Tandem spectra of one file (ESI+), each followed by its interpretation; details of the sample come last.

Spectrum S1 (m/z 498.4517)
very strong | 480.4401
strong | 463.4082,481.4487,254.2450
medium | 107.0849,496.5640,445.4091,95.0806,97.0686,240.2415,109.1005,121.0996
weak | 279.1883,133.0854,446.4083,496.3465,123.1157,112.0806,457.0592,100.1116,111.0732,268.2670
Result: Tentative composition C30H60NO4+. Elutes at 31.0 min.
Annotated peaks: 100.1116 = C6H14N+; 107.0849 = C8H11+; 109.1005 = C8H13+; 121.0996 = C9H13+; 123.1157 = C9H15+; 254.2450 = C16H32NO+; 463.4082 = C30H55O3+ loss of H2O + NH3; 480.4401 = C30H58NO3+ loss of H2O

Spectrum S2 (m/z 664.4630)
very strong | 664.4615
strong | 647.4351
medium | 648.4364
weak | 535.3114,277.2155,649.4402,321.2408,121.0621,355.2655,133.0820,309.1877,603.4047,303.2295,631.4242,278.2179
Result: The ion is C34H66NO11+. Likely class: Benzene and substituted derivatives. Elutes at 23.6 min.
Annotated peaks: 277.2155 = C18H29O2+; 309.1877 = C14H29O7+; 321.2408 = C20H33O3+; 355.2655 = C24H35O2+; 535.3114 = C26H47O11+ loss of C8H19N; 603.4047 = C32H59O10+ loss of C2H7NO; 647.4351 = C34H63O11+ loss of NH3; 664.4615 = C34H66NO11+ (precursor)

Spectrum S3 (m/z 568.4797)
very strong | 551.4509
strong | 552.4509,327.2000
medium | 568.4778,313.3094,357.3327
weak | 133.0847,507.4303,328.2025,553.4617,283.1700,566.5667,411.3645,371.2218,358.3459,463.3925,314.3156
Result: The ion is C30H66NO8+. Likely class: Organooxygen compounds. Elutes at 33.0 min.
Annotated peaks: 327.2000 = C14H31O8+; 551.4509 = C30H63O8+ loss of NH3; 552.4509 = C29H62NO8+ loss of CH4; 568.4778 = C30H66NO8+ (precursor)

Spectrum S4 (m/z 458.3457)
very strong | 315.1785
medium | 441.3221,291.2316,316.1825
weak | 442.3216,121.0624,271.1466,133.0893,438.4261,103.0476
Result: Ion C25H48NO6+, likely [M+NH4]+ of C25H44O6; structure open. Elutes at 25.9 min.
Annotated peaks: 121.0624 = C8H9O+; 315.1785 = C16H27O6+ loss of C9H21N; 441.3221 = C25H45O6+ loss of NH3
Chance of each structure for C25H44O6 [M+NH4]+: CCCCCCC(C)(C)c1ccc(OCCOCCOCCOCCOCCO)cc1: 0.26; CCCCCCCCCc1ccc(OCCOCCOCCOCCOCCO)cc1: 0.11; CCCCCC(C)(CC)c1ccc(OCCOCCOCCOCCOCCO)cc1: 0.04; other: 0.59

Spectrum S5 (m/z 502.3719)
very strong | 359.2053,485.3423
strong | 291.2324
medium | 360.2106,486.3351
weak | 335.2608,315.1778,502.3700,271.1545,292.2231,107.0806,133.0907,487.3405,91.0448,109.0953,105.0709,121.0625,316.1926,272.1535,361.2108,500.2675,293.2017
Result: Ion C27H52NO7+, likely [M+NH4]+ of C27H48O7; structure open. Elutes at 25.8 min.
Annotated peaks: 271.1545 = C14H23O5+; 315.1778 = C16H27O6+ loss of C11H25NO; 359.2053 = C18H31O7+ loss of C9H21N; 485.3423 = C27H49O7+ loss of NH3; 486.3351 = C26H48NO7+ loss of CH4; 502.3700 = C27H52NO7+ (precursor)
Chance of each structure for C27H48O7 [M+NH4]+: CCCCCCC(C)(C)c1ccc(OCCOCCOCCOCCOCCOCCO)cc1: 0.16; CCCCCCCCCc1ccc(OCCOCCOCCOCCOCCOCCO)cc1: 0.04; other: 0.80

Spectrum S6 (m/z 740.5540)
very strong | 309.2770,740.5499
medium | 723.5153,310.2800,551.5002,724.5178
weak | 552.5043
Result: Ion C38H78NO12+, likely [M+NH4]+ of C38H74O12; structure open. Likely class: Fatty Acyls. Elutes at 31.3 min.
Annotated peaks: 309.2770 = C20H37O2+; 551.5002 = C35H67O4+ loss of C3H11NO8; 723.5153 = C38H75O12+ loss of NH3; 724.5178 = C37H74NO12+ loss of CH4; 740.5499 = C38H78NO12+ (precursor)
Chance of each structure for C38H74O12 [M+NH4]+: CCCCCCCCC=CCCCCCCCC(=O)OCCOCCOCCOCCOCCOCCOCCOCCOCCOCCO (in silico): 0.19; other: 0.81

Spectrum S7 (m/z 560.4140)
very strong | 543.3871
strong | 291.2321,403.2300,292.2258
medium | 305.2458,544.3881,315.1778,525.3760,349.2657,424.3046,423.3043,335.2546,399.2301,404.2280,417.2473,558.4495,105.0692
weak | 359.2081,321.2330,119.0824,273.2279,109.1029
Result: The ion is C30H58NO8+. Elutes at 26.8 min.
Annotated peaks: 105.0692 = C8H9+; 291.2321 = C19H31O2+; 292.2258 = C18H30NO2+; 305.2458 = C20H33O2+; 315.1778 = C16H27O6+; 359.2081 = C18H31O7+; 403.2300 = C20H35O8+ loss of C10H23N; 404.2280 = C19H34NO8+ loss of C11H24; 417.2473 = C21H37O8+ loss of C9H21N; 525.3760 = C30H53O7+ loss of H2O + NH3; 543.3871 = C30H55O8+ loss of NH3

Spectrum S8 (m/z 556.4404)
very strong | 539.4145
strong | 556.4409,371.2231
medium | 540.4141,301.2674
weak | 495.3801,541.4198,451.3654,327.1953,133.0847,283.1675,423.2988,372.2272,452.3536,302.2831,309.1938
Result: The ion is C28H62NO9+. Likely class: Organooxygen compounds. Elutes at 27.1 min.
Annotated peaks: 133.0847 = C6H13O3+; 371.2231 = C16H35O9+ loss of C12H27N; 451.3654 = C24H51O7+ loss of C4H11NO2; 539.4145 = C28H59O9+ loss of NH3; 540.4141 = C27H58NO9+ loss of CH4; 556.4409 = C28H62NO9+ (precursor)

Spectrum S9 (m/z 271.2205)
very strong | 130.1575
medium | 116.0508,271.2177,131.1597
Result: Ion C15H31N2S+, likely [M+H]+ of C15H30N2S; structure open. Likely class: Thioureas. Elutes at 25.6 min.
Annotated peaks: 130.1575 = C8H20N+ loss of C7H11NS; 271.2177 = C15H31N2S+ (precursor)
Chance of each structure for C15H30N2S [M+H]+: 1,1-dibutyl-3-cyclohexylthiourea, CCCCN(CCCC)C(=S)NC1CCCCC1: 0.36; 3-cyclohexyl-1,1-bis(2-methylpropyl)thiourea, CC(C)CN(CC(C)C)C(=S)NC1CCCCC1: 0.15; other: 0.49

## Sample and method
Species: Bacteria (unidentified marine isolate)
Mass spectrometer: micrOTOF-Q II
Study design: Marine bacteria isolates were grown in A1 liquid medium and extracted with ethyl acetate for molecular networking. Isolates are annotated with insecticidal and cytotoxic activity and origin.
Sample metadata: extract: ethyl acetate; medium: A1 liquid medium; insecticidal activity class: C; method: C18 reverse phase, ESI positive, micrOTOF-Q II; material: bacterial culture extract
Data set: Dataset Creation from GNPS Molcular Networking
